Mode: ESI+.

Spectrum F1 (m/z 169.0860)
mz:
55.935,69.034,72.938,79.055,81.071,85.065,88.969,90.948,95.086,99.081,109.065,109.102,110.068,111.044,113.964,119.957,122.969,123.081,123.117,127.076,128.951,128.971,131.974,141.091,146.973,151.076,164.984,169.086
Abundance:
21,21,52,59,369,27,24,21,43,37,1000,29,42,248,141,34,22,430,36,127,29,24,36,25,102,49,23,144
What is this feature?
The ion is C9H13O3+. Estimated probability 1.00. Retention time: 0.1 min.
Peak assignments: m/z 169.086 C9H13O3+ precursor; m/z 151.076 C9H11O2+ (loss of H2O); m/z 127.076 C7H11O2+ (loss of C2H2O); m/z 111.044 C6H7O2+ (loss of C3H6O); m/z 109.065 C7H9O+ (loss of C2H4O2); m/z 95.086 C7H11+ (loss of C2H2O3); m/z 81.071 C6H9+ (loss of C3H4O3); m/z 79.055 C6H7+ (loss of C3H6O3)

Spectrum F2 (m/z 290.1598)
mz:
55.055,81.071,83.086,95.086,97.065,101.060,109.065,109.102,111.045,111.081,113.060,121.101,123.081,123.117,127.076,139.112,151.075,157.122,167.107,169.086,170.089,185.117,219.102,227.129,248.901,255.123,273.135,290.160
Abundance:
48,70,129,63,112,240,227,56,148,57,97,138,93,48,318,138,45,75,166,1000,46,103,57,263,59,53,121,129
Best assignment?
The ion is C13H24NO6+. Estimated probability 0.99. Retention time: 0.2 min.
Peak assignments: m/z 290.160 C13H24NO6+ precursor; m/z 273.135 C13H21O6+ (loss of NH3); m/z 255.123 C13H19O5+ (loss of H2O + NH3); m/z 227.129 C12H19O4+ (loss of CH5NO2); m/z 219.102 C13H15O3+ (loss of H9NO3); m/z 185.117 C10H17O3+ (loss of C3H7NO3); m/z 169.086 C9H13O3+ (loss of C4H11NO3); m/z 167.107 C10H15O2+ (loss of C3H9NO4); m/z 157.122 C9H17O2+ (loss of C4H7NO4); m/z 151.075 C9H11O2+ (loss of C4H13NO4); m/z 139.112 C9H15O+ (loss of C4H9NO5); m/z 127.076 C7H11O2+ (loss of C6H13NO4); m/z 123.117 C9H15+ (loss of C4H9NO6); m/z 121.101 C9H13+ (loss of C4H11NO6); m/z 113.060 C6H9O2+ (loss of C7H15NO4); m/z 111.081 C7H11O+ (loss of C6H13NO5); m/z 111.045 C6H7O2+ (loss of C7H17NO4); m/z 109.102 C8H13+ (loss of C5H11NO6); m/z 109.065 C7H9O+ (loss of C6H15NO5); m/z 101.060 C5H9O2+ (loss of C8H15NO4); m/z 97.065 C6H9O+ (loss of C7H15NO5); m/z 95.086 C7H11+ (loss of C6H13NO6); m/z 83.086 C6H11+; m/z 81.071 C6H9+; m/z 55.055 C4H7+

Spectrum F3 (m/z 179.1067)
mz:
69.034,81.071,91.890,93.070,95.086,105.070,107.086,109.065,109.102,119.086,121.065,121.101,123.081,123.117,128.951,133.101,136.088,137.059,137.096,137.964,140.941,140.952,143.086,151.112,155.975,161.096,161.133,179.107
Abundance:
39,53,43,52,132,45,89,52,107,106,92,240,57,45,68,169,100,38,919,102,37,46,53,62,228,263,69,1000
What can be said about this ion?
The ion is C11H15O2+. Likely class: Organooxygen compounds. Estimated probability 1.00. Retention time: 0.2 min.
Peak assignments: m/z 179.107 C11H15O2+ precursor; m/z 161.096 C11H13O+ (loss of H2O); m/z 151.112 C10H15O+ (loss of CO); m/z 143.086 C11H11+ (loss of 2 H2O); m/z 137.096 C9H13O+ (loss of C2H2O); m/z 136.088 C9H12O+•; m/z 133.101 C10H13+ (loss of CH2O2); m/z 123.117 C9H15+ (loss of C2O2); m/z 121.101 C9H13+ (loss of C2H2O2); m/z 121.065 C8H9O+ (loss of C3H6O); m/z 119.086 C9H11+ (loss of C2H4O2); m/z 109.102 C8H13+ (loss of C3H2O2); m/z 109.065 C7H9O+ (loss of C4H6O); m/z 107.086 C8H11+ (loss of C3H4O2); m/z 105.070 C8H9+ (loss of C3H6O2); m/z 95.086 C7H11+ (loss of C4H4O2); m/z 93.070 C7H9+ (loss of C4H6O2); m/z 81.071 C6H9+ (loss of C5H6O2); m/z 69.034 C4H5O+ (loss of C7H10O)

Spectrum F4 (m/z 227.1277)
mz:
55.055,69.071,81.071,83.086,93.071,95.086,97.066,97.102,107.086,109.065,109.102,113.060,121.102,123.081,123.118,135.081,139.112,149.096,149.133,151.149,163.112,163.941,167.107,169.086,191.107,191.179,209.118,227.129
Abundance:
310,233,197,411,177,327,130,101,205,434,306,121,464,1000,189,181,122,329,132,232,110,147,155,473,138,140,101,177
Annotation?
The ion is C12H19O4+. Estimated probability 0.99. Co-elutes with F2, which gives this ion as a fragment: possibly formed in the source. Retention time: 0.2 min.
Peak assignments: m/z 227.129 C12H19O4+ precursor; m/z 209.118 C12H17O3+ (loss of H2O); m/z 191.107 C12H15O2+ (loss of 2 H2O); m/z 169.086 C9H13O3+ (loss of C3H6O); m/z 167.107 C10H15O2+ (loss of C2H4O2); m/z 163.112 C11H15O+ (loss of CH2O2 + H2O); m/z 149.133 C11H17+ (loss of CH2O4); m/z 149.096 C10H13O+ (loss of C2H6O3); m/z 139.112 C9H15O+ (loss of C3H4O3); m/z 135.081 C9H11O+ (loss of C3H8O3); m/z 123.118 C9H15+ (loss of C3H4O4); m/z 121.102 C9H13+ (loss of C3H6O4); m/z 113.060 C6H9O2+ (loss of C6H10O2); m/z 109.102 C8H13+ (loss of C4H6O4); m/z 109.065 C7H9O+ (loss of C5H10O3); m/z 107.086 C8H11+ (loss of C4H8O4); m/z 97.102 C7H13+ (loss of C5H6O4); m/z 97.066 C6H9O+ (loss of C6H10O3); m/z 95.086 C7H11+ (loss of C5H8O4); m/z 93.071 C7H9+ (loss of C5H10O4); m/z 83.086 C6H11+ (loss of C6H8O4); m/z 81.071 C6H9+ (loss of C6H10O4); m/z 69.071 C5H9+ (loss of C7H10O4); m/z 55.055 C4H7+ (loss of C8H12O4)

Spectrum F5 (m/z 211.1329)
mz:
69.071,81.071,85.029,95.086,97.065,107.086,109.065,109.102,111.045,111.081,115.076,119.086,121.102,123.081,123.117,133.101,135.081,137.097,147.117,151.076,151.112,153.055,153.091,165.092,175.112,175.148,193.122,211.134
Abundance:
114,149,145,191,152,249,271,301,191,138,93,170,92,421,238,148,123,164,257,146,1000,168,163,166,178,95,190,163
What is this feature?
C12H19O3+; most likely C12H18O3 as [M+H]+. No structure assigned. Estimated probability 0.91. Retention time: 0.2 min.
Peak assignments: m/z 211.134 C12H19O3+ precursor; m/z 193.122 C12H17O2+ (loss of H2O); m/z 175.112 C12H15O+ (loss of 2 H2O); m/z 165.092 C10H13O2+ (loss of C2H6O); m/z 153.091 C9H13O2+ (loss of C3H6O); m/z 153.055 C8H9O3+ (loss of C4H10); m/z 151.112 C10H15O+ (loss of C2H4O2); m/z 151.076 C9H11O2+ (loss of C3H8O); m/z 147.117 C11H15+ (loss of CH2O2 + H2O); m/z 137.097 C9H13O+ (loss of C3H6O2); m/z 135.081 C9H11O+ (loss of C3H8O2); m/z 133.101 C10H13+ (loss of C2H6O3); m/z 123.117 C9H15+ (loss of C3H4O3); m/z 121.102 C9H13+ (loss of C3H6O3); m/z 119.086 C9H11+ (loss of C3H8O3); m/z 115.076 C6H11O2+ (loss of C6H8O); m/z 111.081 C7H11O+ (loss of C5H8O2); m/z 111.045 C6H7O2+ (loss of C6H12O); m/z 109.102 C8H13+ (loss of C4H6O3); m/z 109.065 C7H9O+ (loss of C5H10O2); m/z 107.086 C8H11+ (loss of C4H8O3); m/z 97.065 C6H9O+ (loss of C6H10O2); m/z 95.086 C7H11+ (loss of C5H8O3); m/z 85.029 C4H5O2+ (loss of C8H14O); m/z 81.071 C6H9+ (loss of C6H10O3); m/z 69.071 C5H9+ (loss of C7H10O3)
Possible structures for C12H18O3 [M+H]+ (probability): Jasmonic acid, CCC=CCC1C(=O)CCC1CC(=O)O (12%); something else (88%)

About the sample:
MS platform: Q Exactive
Run details: run type: blank; method: C18 RP-UHPLC, positive LC-MS/MS, Q Exactive
Title: SEED - Hyperbaric Follow-Up Nov 2020
